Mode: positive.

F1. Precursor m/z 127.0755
Mz=79.047 | height=3
Mz=81.072 | height=3
Mz=85.029 | height=7 | ion=C4H5O2+ loss of C3H6
Mz=85.063 | height=4 | ion=C5H9O+ loss of C2H2O
Mz=95.015 | height=3
Mz=97.079 | height=1
Mz=99.003 | height=3
Mz=99.081 | height=16 | ion=C6H11O+ loss of CO
Mz=109.062 | height=10
Mz=111.044 | height=3 | ion=C6H7O2+ loss of CH4
Mz=114.041 | height=4
Mz=117.047 | height=4
Mz=127.074 | height=100 | ion=C7H11O2+ precursor
Annotation: C7H11O2+; most likely C7H10O2 as [M+H]+. No structure assigned. (p = 0.93). It comes off at 0.8 min.
Chance of each structure for C7H10O2 [M+H]+: CC1CC(C)C(=O)C1=O: 32% | 3-methylidene-5-oxohexanal, C=C(CC=O)CC(C)=O: 13% | 3-Methyl-1,2-cyclohexanedione, CC1CCCC(=O)C1=O: 6% | not listed: 49%

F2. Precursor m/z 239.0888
Mz=105.031 | height=16 | ion=C5H6NaO+ loss of C5H10O4
Mz=113.021 | height=6 | ion=C3H6NaO3+ loss of C7H10O2
Mz=117.093 | height=7
Mz=121.098 | height=6
Mz=163.076 | height=54 | ion=C10H11O2+ loss of H5NaO3
Mz=164.076 | height=6
Mz=187.156 | height=5
Mz=192.063 | height=8
Mz=193.118 | height=7
Mz=194.129 | height=6
Mz=203.130 | height=6
Mz=222.149 | height=5
Mz=223.101 | height=7
Mz=239.088 | height=100 | ion=C10H16NaO5+ precursor
Annotation: Composition C10H16NaO5+; not identified further. This ion alone may not settle the call. (p = 0.97). It comes off at 0.9 min.

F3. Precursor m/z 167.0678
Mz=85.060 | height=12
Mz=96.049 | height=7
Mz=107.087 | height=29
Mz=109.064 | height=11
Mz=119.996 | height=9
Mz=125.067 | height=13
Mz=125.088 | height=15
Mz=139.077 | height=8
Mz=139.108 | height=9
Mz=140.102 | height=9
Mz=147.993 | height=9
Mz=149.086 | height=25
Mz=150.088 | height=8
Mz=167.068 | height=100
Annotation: Unknown. It comes off at 0.9 min.

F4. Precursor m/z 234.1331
Mz=101.053 | height=12
Mz=111.043 | height=14 | ion=C6H7O2+ loss of C4H13NO3
Mz=113.054 | height=9
Mz=120.090 | height=10
Mz=131.086 | height=7
Mz=155.070 | height=14 | ion=C8H11O3+ loss of C2H9NO2
Mz=163.072 | height=10
Mz=173.080 | height=13 | ion=C8H13O4+ loss of C2H7NO
Mz=179.106 | height=7
Mz=199.097 | height=41 | ion=C10H15O4+ loss of H2O + NH3
Mz=199.125 | height=10
Mz=207.059 | height=8
Mz=217.108 | height=100 | ion=C10H17O5+ loss of NH3
Mz=217.147 | height=11
Annotation: Composition C10H20NO5+; not identified further. (p = 0.99). It comes off at 1.0 min.

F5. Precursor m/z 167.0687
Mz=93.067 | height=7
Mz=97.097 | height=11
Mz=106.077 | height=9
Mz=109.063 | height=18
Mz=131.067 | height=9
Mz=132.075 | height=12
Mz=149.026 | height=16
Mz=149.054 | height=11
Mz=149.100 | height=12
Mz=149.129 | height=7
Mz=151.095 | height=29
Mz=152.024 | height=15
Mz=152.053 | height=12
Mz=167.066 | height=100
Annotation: No confident match or formula. It comes off at 1.1 min.

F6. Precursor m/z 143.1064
Mz=83.087 | height=2
Mz=85.064 | height=3 | ion=C5H9O+ loss of C3H6O
Mz=97.101 | height=8 | ion=C7H13+ loss of CH2O2
Mz=98.103 | height=1
Mz=106.963 | height=1
Mz=107.085 | height=20 | ion=C8H11+ loss of 2 H2O
Mz=108.088 | height=1
Mz=109.065 | height=1
Mz=125.057 | height=1
Mz=125.096 | height=41 | ion=C8H13O+ loss of H2O
Mz=125.144 | height=1
Mz=126.098 | height=4
Mz=141.014 | height=1
Mz=143.106 | height=100 | ion=C8H15O2+ precursor
Annotation: C8H15O2+; most likely C8H14O2 as [M+H]+. No structure assigned. (p = 0.97). It comes off at 1.2 min.
Chance of each structure for C8H14O2 [M+H]+: CCCC1CCCC(=O)O1: 24% | gamma-Octanolactone, CCCCC1CCC(=O)O1: 12% | not listed: 64%

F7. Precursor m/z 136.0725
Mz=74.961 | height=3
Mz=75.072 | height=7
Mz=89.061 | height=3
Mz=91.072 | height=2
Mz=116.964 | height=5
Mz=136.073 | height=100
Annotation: Unassigned. It comes off at 1.3 min.

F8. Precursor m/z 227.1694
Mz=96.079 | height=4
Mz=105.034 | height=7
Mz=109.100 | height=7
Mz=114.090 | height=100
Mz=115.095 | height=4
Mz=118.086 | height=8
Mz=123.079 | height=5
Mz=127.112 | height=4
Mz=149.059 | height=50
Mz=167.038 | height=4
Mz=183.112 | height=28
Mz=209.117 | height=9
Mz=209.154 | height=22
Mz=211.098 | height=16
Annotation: No annotation. It comes off at 1.4 min.

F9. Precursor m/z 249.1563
Mz=114.091 | height=10 | ion=C6H12NO+ loss of C6H10NNaO
Mz=115.076 | height=6
Mz=115.099 | height=5
Mz=117.089 | height=14
Mz=127.073 | height=6 | ion=C5H12NaO2+ loss of C7H10N2
Mz=136.072 | height=100 | ion=C6H11NNaO+ loss of C6H11NO
Mz=141.089 | height=16 | ion=C6H14NaO2+ loss of C6H8N2
Mz=154.085 | height=9 | ion=C8H12NO2+ loss of C4H10NNa
Mz=179.100 | height=6
Mz=188.111 | height=6
Mz=215.087 | height=6
Mz=215.110 | height=6
Mz=230.151 | height=10
Mz=249.157 | height=8 | ion=C12H22N2NaO2+ precursor
Annotation: Composition C12H22N2NaO2+; not identified further. This ion alone may not settle the call. (p = 0.95). It comes off at 1.4 min.

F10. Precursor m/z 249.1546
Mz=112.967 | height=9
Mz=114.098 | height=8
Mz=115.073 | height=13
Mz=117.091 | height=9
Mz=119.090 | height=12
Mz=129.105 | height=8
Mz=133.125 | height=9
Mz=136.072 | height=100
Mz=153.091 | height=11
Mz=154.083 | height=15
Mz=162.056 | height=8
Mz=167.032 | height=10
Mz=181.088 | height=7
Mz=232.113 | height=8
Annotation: Unassigned. It comes off at 1.4 min.

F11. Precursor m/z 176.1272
Mz=87.044 | height=6 | ion=C4H7O2+ loss of C4H11NO
Mz=93.066 | height=4
Mz=97.063 | height=20
Mz=99.080 | height=25 | ion=C6H11O+ loss of C2H7NO2
Mz=101.061 | height=4
Mz=123.080 | height=11 | ion=C8H11O+ loss of 2 H2O + NH3
Mz=125.093 | height=5
Mz=135.086 | height=5
Mz=141.091 | height=100 | ion=C8H13O2+ loss of H2O + NH3
Mz=142.098 | height=4
Mz=143.109 | height=6
Mz=157.140 | height=5
Mz=159.100 | height=45 | ion=C8H15O3+ loss of NH3
Mz=160.103 | height=5
Annotation: C8H18NO3+; most likely C8H14O3 as [M+NH4]+. No structure assigned. (p = 0.90). It comes off at 1.5 min.

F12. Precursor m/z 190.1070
Mz=97.066 | height=16
Mz=110.067 | height=6
Mz=111.089 | height=10
Mz=125.093 | height=8
Mz=127.071 | height=5
Mz=135.076 | height=9
Mz=137.058 | height=16 | ion=C8H9O2+ loss of 2 H2O + NH3
Mz=155.069 | height=25 | ion=C8H11O3+ loss of H2O + NH3
Mz=157.086 | height=8
Mz=163.001 | height=9
Mz=171.058 | height=7
Mz=171.100 | height=12
Mz=173.080 | height=100 | ion=C8H13O4+ loss of NH3
Mz=173.114 | height=8
Annotation: Composition C8H16NO4+; not identified further. (p = 0.98). It comes off at 1.6 min.

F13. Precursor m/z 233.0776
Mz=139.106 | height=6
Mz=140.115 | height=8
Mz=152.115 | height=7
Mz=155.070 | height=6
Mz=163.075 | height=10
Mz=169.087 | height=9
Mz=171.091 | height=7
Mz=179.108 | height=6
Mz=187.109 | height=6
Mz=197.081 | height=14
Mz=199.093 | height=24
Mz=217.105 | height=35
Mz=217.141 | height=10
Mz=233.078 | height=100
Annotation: No annotation. It comes off at 1.8 min.

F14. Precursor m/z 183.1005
Mz=95.089 | height=3
Mz=97.065 | height=3 | ion=C6H9O+ loss of C4H6O2
Mz=99.043 | height=8 | ion=C5H7O2+ loss of C5H8O
Mz=101.058 | height=3
Mz=109.100 | height=2 | ion=C8H13+ loss of C2H2O3
Mz=123.081 | height=5 | ion=C8H11O+ loss of C2H4O2
Mz=125.059 | height=14 | ion=C7H9O2+ loss of C3H6O
Mz=137.095 | height=6 | ion=C9H13O+ loss of CH2O2
Mz=139.080 | height=2
Mz=147.079 | height=2 | ion=C10H11O+ loss of 2 H2O
Mz=155.106 | height=6 | ion=C9H15O2+ loss of CO
Mz=165.090 | height=37 | ion=C10H13O2+ loss of H2O
Mz=166.094 | height=4
Mz=183.101 | height=100 | ion=C10H15O3+ precursor
Annotation: Composition C10H15O3+; not identified further. (p = 1.00). It comes off at 2.0 min.

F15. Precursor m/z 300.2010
Mz=89.059 | height=9 | ion=C4H9O2+ from *CCOCCO
Mz=133.086 | height=12 | ion=C6H13O3+ from *CCOCCOCCO
Mz=137.057 | height=3
Mz=177.111 | height=7
Mz=178.115 | height=2
Mz=195.121 | height=3
Mz=199.092 | height=2
Mz=221.136 | height=1
Mz=239.148 | height=3
Mz=265.151 | height=2
Mz=283.174 | height=100 | ion=C12H27O7+ loss of NH3
Mz=284.178 | height=15
Mz=285.180 | height=2
Mz=300.204 | height=6 | ion=C12H30NO7+ precursor
Annotation: C12H26O7, seen as [M+NH4]+; assigned to Hexaethylene glycol, OCCOCCOCCOCCOCCOCCO. (p = 0.95). It comes off at 2.1 min.
Chance of each structure for C12H26O7 [M+NH4]+: Hexaethylene glycol, OCCOCCOCCOCCOCCOCCO: 95% | not listed: 5%

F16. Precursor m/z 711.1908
Mz=127.038 | height=40 | ion=C6H7O3+
Mz=139.038 | height=27 | ion=C7H7O3+
Mz=163.036 | height=28
Mz=247.058 | height=37 | ion=C13H11O5+
Mz=271.054 | height=27
Mz=275.054 | height=53 | ion=C14H11O6+
Mz=289.069 | height=65 | ion=C15H13O6+
Mz=291.086 | height=100 | ion=C15H15O6+
Mz=409.091 | height=53 | ion=C22H17O8+
Mz=421.112 | height=22 | ion=C20H21O10+
Mz=423.128 | height=36 | ion=C20H23O10+
Mz=427.103 | height=32 | ion=C22H19O9+
Mz=579.150 | height=45 | ion=C30H27O12+ loss of C5H8O4
Mz=711.194 | height=49 | ion=C35H35O16+ precursor
Annotation: C35H35O16+; most likely C35H34O16 as [M+H]+. No structure assigned. (p = 0.96). It comes off at 2.2 min.
Chance of each structure for C35H34O16 [M+H]+: Oc1cc(O)c2c(c1)OC(c1ccc(O)c(O)c1)C(OC1OCC(O)C(O)C1O)C2c1c(O)cc(O)c2c1OC(c1ccc(O)c(O)c1)C(O)C2 (in silico): 9% | Oc1cc(O)c2c(c1)OC(c1ccc(O)c(O)c1)C(O)C2c1c(OC2OCC(O)C(O)C2O)cc(O)c2c1OC(c1ccc(O)c(O)c1)C(O)C2: 7% | not listed: 84%

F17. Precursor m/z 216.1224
Mz=99.045 | height=9
Mz=143.109 | height=7
Mz=144.082 | height=5
Mz=155.069 | height=9 | ion=C8H11O3+ loss of C2H7NO
Mz=165.083 | height=7
Mz=171.100 | height=13 | ion=C9H15O3+ loss of CH3NO
Mz=179.103 | height=9
Mz=181.086 | height=66 | ion=C10H13O3+ loss of H2O + NH3
Mz=182.086 | height=16
Mz=184.004 | height=6
Mz=197.117 | height=15
Mz=199.095 | height=100 | ion=C10H15O4+ loss of NH3
Mz=199.128 | height=11
Mz=216.123 | height=29 | ion=C10H18NO4+ precursor
Annotation: Composition C10H18NO4+; not identified further. (p = 0.98). It comes off at 2.2 min.

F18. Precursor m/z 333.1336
Mz=105.033 | height=3
Mz=137.058 | height=67 | ion=C8H9O2+ loss of C10H12O4
Mz=138.061 | height=8
Mz=149.059 | height=53 | ion=C9H9O2+ loss of C9H12O4
Mz=150.063 | height=3
Mz=167.070 | height=100 | ion=C9H11O3+ loss of C9H10O3
Mz=168.072 | height=9
Mz=188.066 | height=2
Mz=201.104 | height=3
Mz=239.070 | height=4 | ion=C15H11O3+ loss of C3H10O3
Mz=288.099 | height=4
Mz=303.120 | height=13 | ion=C17H19O5+ loss of CH2O
Mz=315.120 | height=8 | ion=C18H19O5+ loss of H2O
Mz=331.206 | height=17
Annotation: Composition C18H21O6+; not identified further. (p = 1.00). It comes off at 2.3 min.

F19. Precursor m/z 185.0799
Mz=110.034 | height=2
Mz=121.100 | height=3
Mz=125.059 | height=17 | ion=C7H9O2+ loss of C2H4O2
Mz=127.042 | height=2
Mz=139.039 | height=3 | ion=C7H7O3+ loss of C2H6O
Mz=141.092 | height=1
Mz=151.075 | height=2
Mz=153.054 | height=31 | ion=C8H9O3+ loss of CH4O
Mz=154.061 | height=16 | ion=C8H10O3+•
Mz=155.064 | height=2
Mz=167.106 | height=5
Mz=169.085 | height=5
Mz=170.056 | height=7 | ion=C8H10O4+•
Mz=185.079 | height=100 | ion=C9H13O4+ precursor
Annotation: C9H12O4, [M+H]+: 3,4,5-Trimethoxyphenol or an isomer (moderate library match). COc1cc(O)cc(OC)c1OC. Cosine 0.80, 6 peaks. It comes off at 2.3 min.

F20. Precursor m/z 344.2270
Mz=89.060 | height=7 | ion=C4H9O2+ from *CCOCCO
Mz=133.085 | height=17 | ion=C6H13O3+ from *CCOCCOCCO
Mz=153.055 | height=5 | ion=C8H9O3+ loss of C6H25NO5
Mz=163.073 | height=1
Mz=177.111 | height=9 | ion=C8H17O4+ from *CCOCCOCCOCCO
Mz=178.115 | height=2
Mz=185.080 | height=32 | ion=C9H13O4+ loss of C5H21NO4
Mz=221.136 | height=3
Mz=239.146 | height=2
Mz=283.174 | height=2
Mz=327.201 | height=100 | ion=C14H31O8+ loss of NH3
Mz=328.204 | height=16
Mz=329.205 | height=3
Mz=344.227 | height=14 | ion=C14H34NO8+ precursor
Annotation: C14H30O8, seen as [M+NH4]+; assigned to heptaethylene glycol, OCCOCCOCCOCCOCCOCCOCCO. (p = 0.95). It comes off at 2.3 min.
Chance of each structure for C14H30O8 [M+NH4]+: heptaethylene glycol, OCCOCCOCCOCCOCCOCCOCCO: 95% | not listed: 5%

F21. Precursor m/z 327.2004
Mz=89.060 | height=25 | ion=C4H9O2+
Mz=107.048 | height=5 | ion=C7H7O+
Mz=133.086 | height=60 | ion=C6H13O3+ loss of C8H18O5
Mz=151.099 | height=2
Mz=175.131 | height=2
Mz=177.111 | height=29 | ion=C8H17O4+ loss of C6H14O4
Mz=178.114 | height=3
Mz=221.137 | height=6 | ion=C10H21O5+ loss of C4H10O3
Mz=239.148 | height=7 | ion=C10H23O6+ loss of C4H8O2
Mz=283.172 | height=7 | ion=C12H27O7+ loss of C2H4O
Mz=309.192 | height=2
Mz=309.226 | height=4
Mz=325.150 | height=2
Mz=327.201 | height=100 | ion=C14H31O8+ precursor
Annotation: Composition C14H31O8+; not identified further. Class: Organooxygen compounds. (p = 1.00) Possibly an in-source product of F20. It comes off at 2.4 min.

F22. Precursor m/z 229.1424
Mz=95.050 | height=25 | ion=C6H7O+ loss of C6H14O3
Mz=99.043 | height=46 | ion=C5H7O2+ loss of C7H14O2
Mz=109.064 | height=32 | ion=C7H9O+ loss of C5H12O3
Mz=135.077 | height=8
Mz=149.057 | height=11
Mz=151.112 | height=23 | ion=C10H15O+ loss of C2H6O3
Mz=153.090 | height=41 | ion=C9H13O2+ loss of C3H8O2
Mz=169.119 | height=48
Mz=193.122 | height=18 | ion=C12H17O2+ loss of 2 H2O
Mz=211.098 | height=17
Mz=211.131 | height=100 | ion=C12H19O3+ loss of H2O
Mz=212.133 | height=10
Mz=213.112 | height=10 | ion=C11H17O4+ loss of CH4
Mz=229.139 | height=12
Annotation: C12H21O4+; most likely C12H20O4 as [M+H]+. No structure assigned. (p = 0.96). It comes off at 2.4 min.

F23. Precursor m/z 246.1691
Mz=95.049 | height=14 | ion=C6H7O+ loss of C6H17NO3
Mz=99.044 | height=15 | ion=C5H7O2+ loss of C7H17NO2
Mz=109.066 | height=5
Mz=135.080 | height=4 | ion=C9H11O+ loss of C3H13NO3
Mz=151.111 | height=9 | ion=C10H15O+ loss of C2H9NO3
Mz=153.091 | height=43 | ion=C9H13O2+ loss of C3H11NO2
Mz=154.094 | height=4
Mz=169.121 | height=22 | ion=C10H17O2+ loss of C2H7NO2
Mz=209.115 | height=6
Mz=211.132 | height=100 | ion=C12H19O3+ loss of H2O + NH3
Mz=212.136 | height=15
Mz=229.104 | height=4
Mz=229.142 | height=36 | ion=C12H21O4+ loss of NH3
Mz=230.150 | height=6
Annotation: Composition C12H24NO4+; not identified further. (p = 1.00). It comes off at 2.4 min.

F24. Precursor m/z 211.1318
Mz=95.049 | height=33 | ion=C6H7O+ loss of C6H12O2
Mz=99.044 | height=77 | ion=C5H7O2+ loss of C7H12O
Mz=105.032 | height=15 | ion=C7H5O+ loss of C5H14O2
Mz=107.085 | height=8 | ion=C8H11+ loss of C4H8O3
Mz=109.068 | height=10
Mz=135.082 | height=12
Mz=149.061 | height=39
Mz=151.112 | height=28
Mz=153.091 | height=69 | ion=C9H13O2+ loss of C3H6O
Mz=167.110 | height=10
Mz=169.122 | height=40 | ion=C10H17O2+ loss of C2H2O
Mz=175.114 | height=8
Mz=193.124 | height=18
Mz=211.132 | height=100 | ion=C12H19O3+ precursor
Annotation: C12H19O3+; most likely C12H18O3 as [M+H]+. No structure assigned. (p = 0.94). It comes off at 2.4 min.

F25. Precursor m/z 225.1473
Mz=85.028 | height=35 | ion=C4H5O2+ loss of C9H16O
Mz=109.063 | height=9
Mz=111.079 | height=17 | ion=C7H11O+ loss of C6H10O2
Mz=123.081 | height=8
Mz=123.115 | height=82 | ion=C9H15+ loss of C4H6O3
Mz=124.122 | height=13
Mz=165.130 | height=9
Mz=181.052 | height=7
Mz=207.097 | height=8
Mz=207.137 | height=100 | ion=C13H19O2+ loss of H2O
Mz=208.138 | height=17
Mz=209.116 | height=9 | ion=C12H17O3+ loss of CH4
Mz=209.154 | height=13
Mz=225.147 | height=90 | ion=C13H21O3+ precursor
Annotation: Composition C13H21O3+; not identified further. (p = 0.93). It comes off at 2.4 min.

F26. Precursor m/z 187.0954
Mz=95.085 | height=16 | ion=C7H11+ loss of C2H4O4
Mz=105.070 | height=9 | ion=C8H9+ loss of CH6O4
Mz=111.078 | height=5
Mz=123.080 | height=87 | ion=C8H11O+ loss of CH2O2 + H2O
Mz=124.085 | height=6
Mz=125.095 | height=8 | ion=C8H13O+ loss of CH2O3
Mz=135.083 | height=5
Mz=141.089 | height=17 | ion=C8H13O2+ loss of CH2O2
Mz=151.076 | height=34 | ion=C9H11O2+ loss of 2 H2O
Mz=153.090 | height=22
Mz=169.086 | height=27 | ion=C9H13O3+ loss of H2O
Mz=170.088 | height=7
Mz=171.103 | height=24
Mz=187.096 | height=100 | ion=C9H15O4+ precursor
Annotation: Composition C9H15O4+; not identified further. (p = 0.98). It comes off at 2.4 min.

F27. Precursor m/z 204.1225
Mz=95.085 | height=8 | ion=C7H11+ loss of C2H7NO4
Mz=105.069 | height=3
Mz=123.080 | height=22 | ion=C8H11O+ loss of CH7NO3
Mz=135.088 | height=2
Mz=141.091 | height=12 | ion=C8H13O2+ loss of CH5NO2
Mz=142.088 | height=3
Mz=145.058 | height=2
Mz=151.075 | height=4
Mz=159.100 | height=8 | ion=C8H15O3+ loss of CH3NO
Mz=169.085 | height=15 | ion=C9H13O3+ loss of H2O + NH3
Mz=187.096 | height=100 | ion=C9H15O4+ loss of NH3
Mz=188.097 | height=6
Mz=189.106 | height=2
Mz=204.122 | height=12 | ion=C9H18NO4+ precursor
Annotation: Composition C9H18NO4+; not identified further. (p = 1.00). It comes off at 2.5 min.

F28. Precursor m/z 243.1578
Mz=95.049 | height=25 | ion=C6H7O+ loss of C7H16O3
Mz=101.060 | height=26 | ion=C5H9O2+ loss of C8H14O2
Mz=109.065 | height=14 | ion=C7H9O+ loss of C6H14O3
Mz=109.101 | height=15 | ion=C8H13+ loss of C5H10O4
Mz=137.094 | height=14
Mz=143.106 | height=27 | ion=C8H15O2+ loss of C5H8O2
Mz=149.094 | height=21
Mz=153.091 | height=25 | ion=C9H13O2+ loss of C4H10O2
Mz=167.103 | height=16
Mz=207.137 | height=100 | ion=C13H19O2+ loss of 2 H2O
Mz=225.116 | height=14
Mz=225.146 | height=47 | ion=C13H21O3+ loss of H2O
Mz=226.148 | height=13
Mz=243.159 | height=20 | ion=C13H23O4+ precursor
Annotation: C13H23O4+; most likely C13H22O4 as [M+H]+. No structure assigned. (p = 0.93). It comes off at 2.5 min.

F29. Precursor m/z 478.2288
Mz=107.050 | height=46 | ion=C7H7O+
Mz=115.039 | height=97 | ion=C5H7O3+
Mz=133.049 | height=100 | ion=C5H9O4+
Mz=149.058 | height=36 | ion=C9H9O2+
Mz=149.095 | height=65 | ion=C10H13O+
Mz=150.074 | height=40
Mz=203.069 | height=29 | ion=C12H11O3+
Mz=209.117 | height=85 | ion=C12H17O3+
Mz=245.118 | height=23 | ion=C15H17O3+
Mz=259.081 | height=30 | ion=C11H15O7+
Mz=263.127 | height=23
Mz=295.103 | height=66 | ion=C11H19O9+ loss of C10H17NO2
Mz=329.159 | height=35 | ion=C16H25O7+ loss of C5H11NO4
Mz=478.229 | height=49 | ion=C21H36NO11+ precursor
Annotation: Level 2: C21H32O11 | [M+NH4]+ | CC(CCc1ccc(O)cc1)OC1OC(COC2OCC(O)(CO)C2O)C(O)C(O)C1O Isomers are not excluded. It comes off at 2.7 min.

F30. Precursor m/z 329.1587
Mz=107.049 | height=100 | ion=C7H7O+
Mz=145.061 | height=19
Mz=149.058 | height=23 | ion=C9H9O2+ loss of C7H16O5
Mz=149.095 | height=85 | ion=C10H13O+ loss of C6H12O6
Mz=169.063 | height=14 | ion=C12H9O+ loss of C4H16O6
Mz=173.058 | height=88 | ion=C11H9O2+ loss of C5H16O5
Mz=185.094 | height=21 | ion=C13H13O+ loss of C3H12O6
Mz=215.106 | height=28 | ion=C14H15O2+ loss of C2H10O5
Mz=233.082 | height=31
Mz=233.116 | height=38 | ion=C14H17O3+ loss of C2H8O4
Mz=257.115 | height=27 | ion=C16H17O3+ loss of H8O4
Mz=275.131 | height=25
Mz=311.218 | height=17
Mz=329.156 | height=15 | ion=C16H25O7+ precursor
Annotation: C16H25O7+; most likely C16H24O7 as [M+H]+. No structure assigned. (p = 0.95). It comes off at 2.7 min.
Chance of each structure for C16H24O7 [M+H]+: Rhododendrin, CC(CCc1ccc(O)cc1)OC1OC(CO)C(O)C(O)C1O: 24% | CC(O)CCc1ccc(OC2OC(CO)C(O)C(O)C2O)cc1: 3% | not listed: 73%

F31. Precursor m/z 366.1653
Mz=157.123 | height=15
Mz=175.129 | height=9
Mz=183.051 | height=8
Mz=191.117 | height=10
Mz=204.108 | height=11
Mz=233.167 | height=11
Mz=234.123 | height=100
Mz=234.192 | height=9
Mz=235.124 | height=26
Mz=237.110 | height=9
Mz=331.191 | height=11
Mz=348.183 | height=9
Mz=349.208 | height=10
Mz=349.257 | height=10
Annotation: Unassigned. It comes off at 2.7 min.

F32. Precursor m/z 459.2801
Mz=89.060 | height=10 | ion=C4H9O2+
Mz=133.086 | height=46 | ion=C6H13O3+
Mz=177.112 | height=33 | ion=C8H17O4+
Mz=178.119 | height=2
Mz=221.137 | height=8 | ion=C10H21O5+
Mz=239.090 | height=3
Mz=239.153 | height=3
Mz=241.094 | height=4
Mz=265.164 | height=5 | ion=C12H25O6+ loss of C8H18O5
Mz=283.176 | height=5 | ion=C12H27O7+ loss of C8H16O4
Mz=327.198 | height=6 | ion=C14H31O8+ loss of C6H12O3
Mz=371.225 | height=8 | ion=C16H35O9+ loss of C4H8O2
Mz=415.254 | height=8 | ion=C18H39O10+ loss of C2H4O
Mz=459.279 | height=100 | ion=C20H43O11+ precursor
Annotation: Tentative: decaethylene glycol (C20H42O11, [M+H]+), O(CCOCCOCCOCCO)CCOCCOCCOCCOCCOCCO, or a close isomer. It comes off at 2.8 min.

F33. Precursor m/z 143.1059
Mz=83.086 | height=11 | ion=C6H11+ loss of C2H4O2
Mz=84.100 | height=2
Mz=97.064 | height=3
Mz=97.101 | height=53 | ion=C7H13+ loss of CH2O2
Mz=98.104 | height=3
Mz=100.948 | height=2
Mz=107.085 | height=5 | ion=C8H11+ loss of 2 H2O
Mz=108.091 | height=4
Mz=124.080 | height=2
Mz=125.060 | height=5
Mz=125.096 | height=100 | ion=C8H13O+ loss of H2O
Mz=125.139 | height=2
Mz=126.099 | height=11
Mz=143.105 | height=89 | ion=C8H15O2+ precursor
Annotation: C8H15O2+; most likely C8H14O2 as [M+H]+. No structure assigned. Class: Lactones. (p = 0.98). It comes off at 2.8 min.
Chance of each structure for C8H14O2 [M+H]+: CCCC1CCCC(=O)O1: 21% | gamma-Octanolactone, CCCCC1CCC(=O)O1: 12% | not listed: 67%

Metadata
Study organism: Homo sapiens
Instrument: maXis
Study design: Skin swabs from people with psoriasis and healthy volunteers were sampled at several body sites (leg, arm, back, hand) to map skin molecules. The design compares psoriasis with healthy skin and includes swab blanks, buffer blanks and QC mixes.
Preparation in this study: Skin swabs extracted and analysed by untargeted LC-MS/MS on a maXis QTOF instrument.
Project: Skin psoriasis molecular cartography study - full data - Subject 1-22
Tags: Skin, Psoriasis
Repository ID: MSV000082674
